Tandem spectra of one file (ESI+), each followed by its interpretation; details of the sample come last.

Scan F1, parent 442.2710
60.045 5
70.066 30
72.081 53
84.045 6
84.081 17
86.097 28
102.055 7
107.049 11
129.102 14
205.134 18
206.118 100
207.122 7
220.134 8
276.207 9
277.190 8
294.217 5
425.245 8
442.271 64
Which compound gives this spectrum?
C25H36N3O4+; most likely C25H35N3O4 as [M+H]+. No structure assigned. Likely class: Phenols. RT = 167 s.
Annotated peaks: 60.045 = C2H6NO+; 70.066 = C4H8N+; 72.081 = C4H10N+; 84.045 = C4H6NO+; 84.081 = C5H10N+; 86.097 = C5H12N+; 102.055 = C4H8NO2+; 107.049 = C7H7O+; 129.102 = C6H13N2O+; 205.134 = C12H17N2O+; 206.118 = C12H16NO2+; 220.134 = C13H18NO2+; 276.207 = C16H26N3O+; 277.190 = C16H25N2O2+; 294.217 = C16H28N3O2+; 425.245 = C25H33N2O4+ (NH3 lost); 442.271 = C25H36N3O4+ (precursor)
Candidates for C25H35N3O4 [M+H]+, with the chance of each: NCCCCN(CCCNC(=O)CCc1ccc(O)cc1)C(=O)CCc1ccc(O)cc1 (in silico) 0.17; O=C(CCc1ccc(O)cc1)NCCCCNCCCNC(=O)CCc1ccc(O)cc1 (in silico) 0.03; none of these 0.80

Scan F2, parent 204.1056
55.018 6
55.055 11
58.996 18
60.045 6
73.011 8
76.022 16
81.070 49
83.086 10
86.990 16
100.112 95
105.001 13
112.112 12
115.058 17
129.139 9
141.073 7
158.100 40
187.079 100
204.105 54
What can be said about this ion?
C9H18NO2S+; most likely C9H17NO2S as [M+H]+. No structure assigned. Likely class: Carboxylic acids and derivatives. RT = 170 s.
Annotated peaks: 55.018 = C3H3O+; 55.055 = C4H7+; 58.996 = C2H3S+; 60.045 = C2H6NO+; 73.011 = C3H5S+; 76.022 = C2H6NS+; 81.070 = C6H9+; 83.086 = C6H11+; 86.990 = C3H3OS+; 100.112 = C6H14N+; 105.001 = C3H5O2S+ (C6H13N lost); 112.112 = C7H14N+ (C2H4O2S lost); 115.058 = C6H11S+ (C3H7NO2 lost); 141.073 = C8H13S+ (CH5NO2 lost); 158.100 = C8H16NS+ (CH2O2 lost); 187.079 = C9H15O2S+ (NH3 lost); 204.105 = C9H18NO2S+ (precursor)
Candidates for C9H17NO2S [M+H]+, with the chance of each: 2-pentyl-1,3-thiazolidine-4-carboxylic acid, CCCCCC1NC(C(=O)O)CS1 0.27; 2-pentan-2-yl-1,3-thiazolidine-4-carboxylic acid, CCCC(C)C1NC(C(=O)O)CS1 0.12; CC(C)CCC1NC(C(=O)O)CS1 (in silico) 0.04; CCC(C)CC1NC(C(=O)O)CS1 (in silico) 0.03; none of these 0.54

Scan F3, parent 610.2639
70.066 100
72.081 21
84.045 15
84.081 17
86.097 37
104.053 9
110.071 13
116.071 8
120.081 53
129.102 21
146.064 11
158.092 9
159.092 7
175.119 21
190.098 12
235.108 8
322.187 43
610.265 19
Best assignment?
The ion is C26H40N7O8S+. Likely class: Polypeptides. RT = 173 s.
Annotated peaks: 70.066 = C4H8N+; 72.081 = C4H10N+; 84.045 = C4H6NO+; 84.081 = C5H10N+; 86.097 = C5H12N+; 104.053 = C4H10NS+; 110.071 = C5H8N3+; 116.071 = C5H10NO2+; 120.081 = C8H10N+; 129.102 = C6H13N2O+; 146.064 = C6H12NOS+; 158.092 = C6H12N3O2+; 159.092 = C10H11N2+; 175.119 = C6H15N4O2+; 190.098 = C10H12N3O+; 235.108 = C12H15N2O3+; 610.265 = C26H40N7O8S+ (precursor)

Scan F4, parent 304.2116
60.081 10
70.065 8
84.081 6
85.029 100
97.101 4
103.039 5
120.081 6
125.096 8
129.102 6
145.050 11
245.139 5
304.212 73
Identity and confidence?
Lipid: CAR 8:0;O (C15H29NO5, [M+H]+). RT = 174 s.
Annotated peaks: 60.081 = C3H10N+; 70.065 = C4H8N+; 84.081 = C5H10N+; 85.029 = C4H5O2+; 97.101 = C7H13+; 103.039 = C4H7O3+; 120.081 = C8H10N+; 125.096 = C8H13O+; 145.050 = C6H9O4+; 245.139 = C12H21O5+ (C3H9N lost); 304.212 = C15H30NO5+ (precursor)

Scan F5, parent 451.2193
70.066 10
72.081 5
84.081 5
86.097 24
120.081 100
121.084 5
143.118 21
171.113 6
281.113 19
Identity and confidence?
C21H31N4O7+; most likely C21H30N4O7 as [M+H]+. No structure assigned. Likely class: Polypeptides. RT = 177 s.
Annotated peaks: 70.066 = C4H8N+; 72.081 = C4H10N+; 84.081 = C5H10N+; 86.097 = C5H12N+; 120.081 = C8H10N+; 143.118 = C7H15N2O+; 171.113 = C8H15N2O2+; 281.113 = C13H17N2O5+

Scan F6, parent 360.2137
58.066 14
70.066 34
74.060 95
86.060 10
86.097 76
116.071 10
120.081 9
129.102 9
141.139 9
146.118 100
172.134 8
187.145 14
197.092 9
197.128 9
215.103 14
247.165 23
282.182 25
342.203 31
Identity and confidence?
C16H30N3O6+; most likely C16H29N3O6 as [M+H]+. No structure assigned. Likely class: Polypeptides. RT = 186 s.
Annotated peaks: 58.066 = C3H8N+; 70.066 = C4H8N+; 74.060 = C3H8NO+; 86.060 = C4H8NO+; 86.097 = C5H12N+; 116.071 = C5H10NO2+; 120.081 = C8H10N+; 129.102 = C6H13N2O+; 141.139 = C8H17N2+; 146.118 = C7H16NO2+; 172.134 = C9H18NO2+; 187.145 = C9H19N2O2+; 197.092 = C9H13N2O3+; 197.128 = C10H17N2O2+; 215.103 = C9H15N2O4+; 247.165 = C11H23N2O4+; 282.182 = C14H24N3O3+ (C2H6O3 lost); 342.203 = C16H28N3O5+ (H2O lost)

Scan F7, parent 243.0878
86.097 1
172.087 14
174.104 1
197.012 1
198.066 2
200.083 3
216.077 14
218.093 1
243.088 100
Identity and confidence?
Best structure, with high confidence: lumichrome, Cc1cc2nc3[nH]c(=O)[nH]c(=O)c3nc2cc1C (C12H10N4O2, [M+H]+). RT = 191 s.
Annotated peaks: 172.087 = C10H10N3+ (C2HNO2 lost); 198.066 = C11H8N3O+ (CH3NO lost); 200.083 = C11H10N3O+ (HNCO lost); 216.077 = C11H10N3O2+ (HCN lost); 243.088 = C12H11N4O2+ (precursor)
Candidates for C12H10N4O2 [M+H]+, with the chance of each: lumichrome, Cc1cc2nc3[nH]c(=O)[nH]c(=O)c3nc2cc1C 0.95; none of these 0.05

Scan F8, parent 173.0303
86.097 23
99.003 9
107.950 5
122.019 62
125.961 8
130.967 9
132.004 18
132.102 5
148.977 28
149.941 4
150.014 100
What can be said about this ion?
No confident match or formula. RT = 194 s

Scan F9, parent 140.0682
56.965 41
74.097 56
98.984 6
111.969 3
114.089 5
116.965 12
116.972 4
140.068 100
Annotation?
No confident match or formula. RT = 202 s

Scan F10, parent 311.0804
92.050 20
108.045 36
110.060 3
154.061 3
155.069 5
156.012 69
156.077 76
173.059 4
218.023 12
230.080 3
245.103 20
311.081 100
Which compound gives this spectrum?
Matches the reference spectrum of Sulfadimethoxine. Formula C12H14N4O4S, ion [M+H]+, structure COc1cc(NS(=O)(=O)c2ccc(N)cc2)nc(OC)n1. The spectrum does not separate it from Sulfadoxine (COc1ncnc(NS(=O)(=O)c2ccc(N)cc2)c1OC). Class: Benzenoids > Benzene and substituted derivatives. RT = 213 s.
Annotated peaks: 92.050 = C6H6N+; 108.045 = C6H6NO+; 110.060 = C6H8NO+; 154.061 = C6H8N3O2+; 156.012 = C6H6NO2S+; 156.077 = C6H10N3O2+; 218.023 = C6H8N3O4S+ (C6H7N lost); 245.103 = C12H13N4O2+ (H2O2S lost); 311.081 = C12H15N4O4S+ (precursor)

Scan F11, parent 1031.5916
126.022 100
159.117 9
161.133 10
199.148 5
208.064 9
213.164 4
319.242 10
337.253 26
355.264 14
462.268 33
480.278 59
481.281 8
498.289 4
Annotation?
The ion is C52H91N2O14S2+. Likely class: Steroids and steroid derivatives. RT = 224 s.
Annotated peaks: 126.022 = C2H8NO3S+; 159.117 = C12H15+; 161.133 = C12H17+; 199.148 = C15H19+; 208.064 = C7H14NO4S+; 213.164 = C16H21+; 355.264 = C24H35O2+; 462.268 = C26H40NO4S+; 480.278 = C26H42NO5S+; 498.289 = C26H44NO6S+
Candidates for C26H45NO7S [2M+H]+, with the chance of each: taurohyocholic acid, CC(CCC(=O)NCCS(=O)(=O)O)C1CCC2C3C(O)C(O)C4CC(O)CCC4(C)C3CCC12C 0.30; none of these 0.70

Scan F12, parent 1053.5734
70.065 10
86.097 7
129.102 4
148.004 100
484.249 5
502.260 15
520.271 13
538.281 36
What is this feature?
The ion is C52H90N2NaO14S2+. Likely class: Steroids and steroid derivatives. RT = 228 s.
Annotated peaks: 70.065 = C4H8N+; 86.097 = C5H12N+; 129.102 = C6H13N2O+
Candidates for C26H45NO7S [2M+Na]+, with the chance of each: taurohyocholic acid, CC(CCC(=O)NCCS(=O)(=O)O)C1CCC2C3C(O)C(O)C4CC(O)CCC4(C)C3CCC12C 0.13; Taurocholic acid, CC(CCC(=O)NCCS(=O)(=O)O)C1CCC2C3C(O)CC4CC(O)CCC4(C)C3CC(O)C12C 0.07; none of these 0.80

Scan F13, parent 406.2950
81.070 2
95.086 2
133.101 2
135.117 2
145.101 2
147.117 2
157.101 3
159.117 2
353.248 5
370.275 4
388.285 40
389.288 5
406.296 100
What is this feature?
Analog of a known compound (COC(=O)CCC(C)C1CCC2C3CC(=O)C4CC(O)CCC4(C)C3CCC12C); mass difference +0.9952, +N -CH. (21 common, 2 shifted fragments) Ion C24H40NO4+, neutral C24H39NO4. The formula is firmer than the structure. RT = 230 s.
Annotated peaks: 81.070 = C6H9+; 95.086 = C7H11+; 133.101 = C10H13+; 135.117 = C10H15+; 145.101 = C11H13+; 147.117 = C11H15+; 157.101 = C12H13+; 159.117 = C12H15+; 370.275 = C24H36NO2+ (2 H2O lost); 388.285 = C24H38NO3+ (H2O lost); 406.296 = C24H40NO4+ (precursor)

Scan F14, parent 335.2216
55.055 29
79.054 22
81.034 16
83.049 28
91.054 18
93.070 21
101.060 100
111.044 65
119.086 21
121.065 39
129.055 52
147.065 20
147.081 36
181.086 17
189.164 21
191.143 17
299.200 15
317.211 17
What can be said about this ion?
Level 3: related to the [M+H]+ ion of a known compound, CCC=CCC(O)C=CC1C(O)CC2OC(=CCCCC(=O)O)CC21, with -O (-15.9949 Da). 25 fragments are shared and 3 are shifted. Likely C20H30O4, observed as [M+H]+. The formula is firmer than the structure. RT = 231 s.
Annotated peaks: 55.055 = C4H7+; 79.054 = C6H7+; 83.049 = C5H7O+; 91.054 = C7H7+; 93.070 = C7H9+; 101.060 = C5H9O2+; 111.044 = C6H7O2+; 119.086 = C9H11+; 121.065 = C8H9O+; 129.055 = C6H9O3+; 147.065 = C6H11O4+; 147.081 = C10H11O+; 181.086 = C10H13O3+; 299.200 = C20H27O2+ (2 H2O lost); 317.211 = C20H29O3+ (H2O lost)

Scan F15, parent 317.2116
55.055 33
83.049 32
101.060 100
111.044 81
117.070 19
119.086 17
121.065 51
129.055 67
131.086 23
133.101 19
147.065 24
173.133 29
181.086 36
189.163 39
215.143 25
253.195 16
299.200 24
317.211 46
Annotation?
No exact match. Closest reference: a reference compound, CCC=CCC(O)C=CC1C(O)CC2OC(=CCCCC(=O)O)CC21 ([M+H]+ 351.2166), shifted by -34.0055 (-H2O2). 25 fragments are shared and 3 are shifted. Ion C20H29O3+, neutral C20H28O3. The link is tentative. Possibly an in-source product of F14. RT = 231 s.
Annotated peaks: 55.055 = C4H7+; 83.049 = C5H7O+; 101.060 = C5H9O2+; 111.044 = C6H7O2+; 117.070 = C9H9+; 119.086 = C9H11+; 121.065 = C8H9O+; 129.055 = C6H9O3+; 131.086 = C10H11+; 181.086 = C10H13O3+; 299.200 = C20H27O2+ (H2O lost); 317.211 = C20H29O3+ (precursor)

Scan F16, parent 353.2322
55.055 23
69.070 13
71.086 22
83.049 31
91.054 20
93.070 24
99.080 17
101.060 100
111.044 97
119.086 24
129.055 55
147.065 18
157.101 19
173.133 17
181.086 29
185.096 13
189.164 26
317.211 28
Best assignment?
The ion is C20H33O5+. RT = 232 s.
Annotated peaks: 55.055 = C4H7+; 69.070 = C5H9+; 71.086 = C5H11+; 83.049 = C5H7O+; 91.054 = C7H7+; 93.070 = C7H9+; 99.080 = C6H11O+; 101.060 = C5H9O2+; 111.044 = C6H7O2+; 119.086 = C9H11+; 129.055 = C6H9O3+; 147.065 = C6H11O4+; 157.101 = C12H13+; 173.133 = C13H17+; 181.086 = C10H13O3+; 185.096 = C13H13O+; 189.164 = C14H21+; 317.211 = C20H29O3+ (2 H2O lost)

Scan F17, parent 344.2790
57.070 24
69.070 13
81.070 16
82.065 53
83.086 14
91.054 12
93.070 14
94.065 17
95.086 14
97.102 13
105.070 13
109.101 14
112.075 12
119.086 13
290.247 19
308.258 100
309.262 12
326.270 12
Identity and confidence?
The ion is C19H38NO4+. RT = 233 s.
Annotated peaks: 57.070 = C4H9+; 69.070 = C5H9+; 81.070 = C6H9+; 82.065 = C5H8N+; 83.086 = C6H11+; 91.054 = C7H7+; 93.070 = C7H9+; 94.065 = C6H8N+; 95.086 = C7H11+; 97.102 = C7H13+; 105.070 = C8H9+; 109.101 = C8H13+; 112.075 = C6H10NO+; 119.086 = C9H11+; 290.247 = C19H32NO+ (3 H2O lost); 308.258 = C19H34NO2+ (2 H2O lost); 326.270 = C19H36NO3+ (H2O lost)

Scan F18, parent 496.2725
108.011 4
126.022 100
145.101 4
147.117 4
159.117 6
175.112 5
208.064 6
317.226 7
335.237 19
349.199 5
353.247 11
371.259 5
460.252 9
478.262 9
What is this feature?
C26H42NO6S+; most likely C26H41NO6S as [M+H]+. No structure assigned. RT = 237 s.
Annotated peaks: 108.011 = C2H6NO2S+; 126.022 = C2H8NO3S+; 145.101 = C11H13+; 147.117 = C11H15+; 159.117 = C12H15+; 175.112 = C12H15O+; 208.064 = C7H14NO4S+; 317.226 = C24H29+; 335.237 = C24H31O+; 349.199 = C24H29S+; 353.247 = C24H33O2+; 371.259 = C24H35O3+; 460.252 = C26H38NO4S+ (2 H2O lost); 478.262 = C26H40NO5S+ (H2O lost)

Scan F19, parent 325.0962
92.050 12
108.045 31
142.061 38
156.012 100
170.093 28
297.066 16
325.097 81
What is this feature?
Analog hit: sulfacytine | CCn1ccc(NS(=O)(=O)c2ccc(N)cc2)nc1=O | [M+H]+ | delta +30.0106 | +CH2O. (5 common, 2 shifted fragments) Ion C13H17N4O4S+, neutral C13H16N4O4S. The formula is firmer than the structure. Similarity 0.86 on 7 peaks. RT = 243 s.
Annotated peaks: 92.050 = C6H6N+; 108.045 = C6H6NO+; 142.061 = C5H8N3O2+; 156.012 = C6H6NO2S+; 170.093 = C7H12N3O2+; 325.097 = C13H17N4O4S+ (precursor)

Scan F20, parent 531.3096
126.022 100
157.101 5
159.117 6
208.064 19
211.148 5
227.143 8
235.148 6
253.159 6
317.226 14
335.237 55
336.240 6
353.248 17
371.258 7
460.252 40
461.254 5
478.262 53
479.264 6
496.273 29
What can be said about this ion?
Level 3: related to the [M+NH4]+ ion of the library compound, CC(CCC(=O)O)C1CCC2C3C(O)CC4CC(NCCS(=O)(=O)O)CCC4(C)C3CC(O)C12C, with -H2 (-2.0157 Da). (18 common, 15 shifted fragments) Likely C26H43NO7S, observed as [M+NH4]+. The link is tentative. RT = 243 s.
Annotated peaks: 126.022 = C2H8NO3S+; 157.101 = C12H13+; 159.117 = C12H15+; 211.148 = C16H19+; 227.143 = C16H19O+; 460.252 = C26H38NO4S+ (H9NO3 lost); 478.262 = C26H40NO5S+ (2 H2O + NH3 lost); 496.273 = C26H42NO6S+ (H2O + NH3 lost)

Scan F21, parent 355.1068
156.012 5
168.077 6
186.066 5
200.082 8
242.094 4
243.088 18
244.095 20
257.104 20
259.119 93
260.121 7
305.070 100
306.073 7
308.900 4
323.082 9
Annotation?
C14H19N4O5S+; most likely C14H18N4O5S as [M+H]+. No structure assigned. RT = 244 s.
Annotated peaks: 156.012 = C6H6NO2S+; 168.077 = C7H10N3O2+; 186.066 = C10H8N3O+; 200.082 = C11H10N3O+; 242.094 = C13H12N3O2+; 243.088 = C12H11N4O2+; 244.095 = C12H12N4O2+•; 257.104 = C13H13N4O2+ (CH6O3S lost); 259.119 = C13H15N4O2+ (CH4O3S lost); 305.070 = C13H13N4O3S+ (CH6O2 lost); 323.082 = C13H15N4O4S+ (CH4O lost)

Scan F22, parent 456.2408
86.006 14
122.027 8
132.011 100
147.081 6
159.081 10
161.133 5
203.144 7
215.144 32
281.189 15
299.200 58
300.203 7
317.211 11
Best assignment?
C23H38NO6S+; most likely C23H37NO6S as [M+H]+. No structure assigned. Likely class: Fatty Acyls. RT = 244 s.
Annotated peaks: 86.006 = C3H4NS+; 122.027 = C3H8NO2S+; 132.011 = C4H6NO2S+; 147.081 = C10H11O+; 159.081 = C11H11O+; 161.133 = C12H17+; 203.144 = C14H19O+; 215.144 = C15H19O+; 299.200 = C20H27O2+; 317.211 = C20H29O3+
Candidates for C23H37NO6S [M+H]+, with the chance of each: CCCCCC(O)C=CC1C(SCC(N)C(=O)O)CC(=O)C1CC=CCCCC(=O)O (in silico) 0.09; 20-Hydroxy-leukotriene E4, NC(CSC(C=CC=CC=CCC=CCCCCCO)C(O)CCCC(=O)O)C(=O)O 0.04; Lipoxin E4, CCCCCC(O)C=CC=CC=CC=CC(SCC(N)C(=O)O)C(O)CCCC(=O)O 0.03; none of these 0.84

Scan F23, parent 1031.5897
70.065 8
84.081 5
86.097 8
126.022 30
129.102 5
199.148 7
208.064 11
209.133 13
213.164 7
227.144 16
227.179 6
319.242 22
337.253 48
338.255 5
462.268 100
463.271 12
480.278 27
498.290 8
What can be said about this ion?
The ion is C52H91N2O14S2+. Likely class: Steroids and steroid derivatives. RT = 254 s.
Annotated peaks: 70.065 = C4H8N+; 84.081 = C5H10N+; 86.097 = C5H12N+; 126.022 = C2H8NO3S+; 129.102 = C6H13N2O+; 199.148 = C15H19+; 208.064 = C7H14NO4S+; 213.164 = C16H21+; 227.144 = C16H19O+; 227.179 = C17H23+; 462.268 = C26H40NO4S+; 480.278 = C26H42NO5S+
Candidates for C26H45NO7S [2M+H]+, with the chance of each: Taurocholic acid, CC(CCC(=O)NCCS(=O)(=O)O)C1CCC2C3C(O)CC4CC(O)CCC4(C)C3CC(O)C12C 0.30; none of these 0.70

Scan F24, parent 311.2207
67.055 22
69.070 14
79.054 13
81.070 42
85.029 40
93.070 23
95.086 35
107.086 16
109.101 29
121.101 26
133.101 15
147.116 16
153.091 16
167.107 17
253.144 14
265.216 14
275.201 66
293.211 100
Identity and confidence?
The ion is C18H31O4+. RT = 256 s.
Annotated peaks: 67.055 = C5H7+; 69.070 = C5H9+; 79.054 = C6H7+; 81.070 = C6H9+; 85.029 = C4H5O2+; 93.070 = C7H9+; 95.086 = C7H11+; 107.086 = C8H11+; 109.101 = C8H13+; 121.101 = C9H13+; 133.101 = C10H13+; 147.116 = C11H15+; 153.091 = C9H13O2+; 167.107 = C10H15O2+; 253.144 = C14H21O4+ (C4H10 lost); 265.216 = C17H29O2+ (CH2O2 lost); 275.201 = C18H27O2+ (2 H2O lost); 293.211 = C18H29O3+ (H2O lost)

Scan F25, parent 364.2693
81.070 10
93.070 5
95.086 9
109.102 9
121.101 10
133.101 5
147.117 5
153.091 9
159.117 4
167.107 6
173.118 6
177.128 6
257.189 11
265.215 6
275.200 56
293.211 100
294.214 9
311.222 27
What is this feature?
C18H38NO6+; most likely C18H34O6 as [M+NH4]+. No structure assigned. Likely class: Fatty Acyls. RT = 257 s.
Annotated peaks: 81.070 = C6H9+; 93.070 = C7H9+; 95.086 = C7H11+; 109.102 = C8H13+; 121.101 = C9H13+; 133.101 = C10H13+; 147.117 = C11H15+; 153.091 = C9H13O2+; 159.117 = C12H15+; 167.107 = C10H15O2+; 173.118 = C9H17O3+; 177.128 = C12H17O+; 275.200 = C18H27O2+ (H11NO4 lost); 293.211 = C18H29O3+ (H9NO3 lost); 311.222 = C18H31O4+ (2 H2O + NH3 lost)
Candidates for C18H34O6 [M+NH4]+, with the chance of each: Phloionic acid, O=C(O)CCCCCCCC(O)C(O)CCCCCCCC(=O)O 0.46; none of these 0.54

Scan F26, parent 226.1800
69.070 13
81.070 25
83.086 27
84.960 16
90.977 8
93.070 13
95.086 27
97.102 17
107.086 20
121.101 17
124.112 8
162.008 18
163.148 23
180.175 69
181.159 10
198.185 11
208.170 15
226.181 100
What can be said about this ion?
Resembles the [M+H-H2O]+ spectrum of FA 13:1;O2 (m/z 227.1642); the precursor differs by +HN -O. 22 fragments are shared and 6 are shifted. Ion formula C13H24NO2+. The formula is firmer than the structure. RT = 258 s.
Annotated peaks: 69.070 = C5H9+; 81.070 = C6H9+; 83.086 = C6H11+; 93.070 = C7H9+; 95.086 = C7H11+; 97.102 = C7H13+; 107.086 = C8H11+; 121.101 = C9H13+; 124.112 = C8H14N+; 163.148 = C12H19+ (CH5NO2 lost); 180.175 = C12H22N+ (CH2O2 lost); 181.159 = C12H21O+ (CH3NO lost); 226.181 = C13H24NO2+ (precursor)

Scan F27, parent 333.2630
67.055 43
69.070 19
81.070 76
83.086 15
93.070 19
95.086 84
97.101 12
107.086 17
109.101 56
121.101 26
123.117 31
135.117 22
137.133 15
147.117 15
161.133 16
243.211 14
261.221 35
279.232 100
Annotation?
C18H37O5+; most likely C18H36O5 as [M+H]+. No structure assigned. Likely class: Fatty Acyls. RT = 260 s.
Annotated peaks: 67.055 = C5H7+; 69.070 = C5H9+; 81.070 = C6H9+; 83.086 = C6H11+; 93.070 = C7H9+; 95.086 = C7H11+; 97.101 = C7H13+; 107.086 = C8H11+; 109.101 = C8H13+; 121.101 = C9H13+; 123.117 = C9H15+; 135.117 = C10H15+; 137.133 = C10H17+; 147.117 = C11H15+; 161.133 = C12H17+; 243.211 = C18H27+ (H10O5 lost); 261.221 = C18H29O+ (H8O4 lost); 279.232 = C18H31O2+ (3 H2O lost)
Candidates for C18H36O5 [M+H]+, with the chance of each: CCCCCC(O)C(O)CC(O)CCCCCCCCC(=O)O (in silico) 0.05; 9,10,13-trihydroxystearic acid, CCCCCC(O)CCC(O)C(O)CCCCCCCC(=O)O 0.04; 9,12,13-trihydroxyoctadecanoic acid, CCCCCC(O)C(O)CCC(O)CCCCCCCC(=O)O (in silico) 0.03; none of these 0.88

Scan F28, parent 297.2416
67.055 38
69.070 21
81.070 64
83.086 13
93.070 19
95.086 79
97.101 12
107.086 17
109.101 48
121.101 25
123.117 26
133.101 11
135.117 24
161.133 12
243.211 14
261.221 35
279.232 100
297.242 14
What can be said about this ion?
The ion is C18H33O3+. RT = 260 s.
Annotated peaks: 67.055 = C5H7+; 69.070 = C5H9+; 81.070 = C6H9+; 83.086 = C6H11+; 93.070 = C7H9+; 95.086 = C7H11+; 97.101 = C7H13+; 107.086 = C8H11+; 109.101 = C8H13+; 121.101 = C9H13+; 123.117 = C9H15+; 133.101 = C10H13+; 135.117 = C10H15+; 161.133 = C12H17+; 243.211 = C18H27+ (3 H2O lost); 261.221 = C18H29O+ (2 H2O lost); 279.232 = C18H31O2+ (H2O lost); 297.242 = C18H33O3+ (precursor)

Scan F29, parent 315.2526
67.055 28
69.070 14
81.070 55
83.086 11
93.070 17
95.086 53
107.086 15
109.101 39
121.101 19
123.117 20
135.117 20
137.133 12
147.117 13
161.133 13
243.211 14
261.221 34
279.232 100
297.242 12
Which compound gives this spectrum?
C18H35O4+; most likely C18H34O4 as [M+H]+. No structure assigned. RT = 261 s.
Annotated peaks: 67.055 = C5H7+; 69.070 = C5H9+; 81.070 = C6H9+; 83.086 = C6H11+; 93.070 = C7H9+; 95.086 = C7H11+; 107.086 = C8H11+; 109.101 = C8H13+; 121.101 = C9H13+; 123.117 = C9H15+; 135.117 = C10H15+; 137.133 = C10H17+; 147.117 = C11H15+; 161.133 = C12H17+; 243.211 = C18H27+ (H8O4 lost); 261.221 = C18H29O+ (3 H2O lost); 279.232 = C18H31O2+ (2 H2O lost); 297.242 = C18H33O3+ (H2O lost)
Candidates for C18H34O4 [M+H]+, with the chance of each: 18-hydroxy-(9,10)-epoxy-octadecanoate, O=C(O)CCCCCCCC1OC1CCCCCCCCO 0.10; none of these 0.90
